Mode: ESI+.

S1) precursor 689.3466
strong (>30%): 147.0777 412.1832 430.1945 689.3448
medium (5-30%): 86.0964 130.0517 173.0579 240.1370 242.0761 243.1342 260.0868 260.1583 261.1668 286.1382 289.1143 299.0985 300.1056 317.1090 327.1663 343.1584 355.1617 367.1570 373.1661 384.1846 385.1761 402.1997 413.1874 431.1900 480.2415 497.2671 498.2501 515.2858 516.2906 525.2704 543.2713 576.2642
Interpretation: Unknown. RT = 173 s

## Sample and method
Source given for the study: food fermentation metagenome
Acquired on: maXis
Study design: Untargeted metabolomics survey of fermented liquids, beverages and infant formulas from the Global FoodOmics project, extracted with ethanol. The runs cover many different food types with no treatment design; blanks and standard mixes are included.
Preparation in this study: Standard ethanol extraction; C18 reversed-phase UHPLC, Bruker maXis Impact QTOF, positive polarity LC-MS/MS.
Material: Belgian Abbey Yeast
Food category: Yeast
Extract: ethanol
Method: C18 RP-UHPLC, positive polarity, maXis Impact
Project: GFOP - Food - Plate18 fermentedLQ
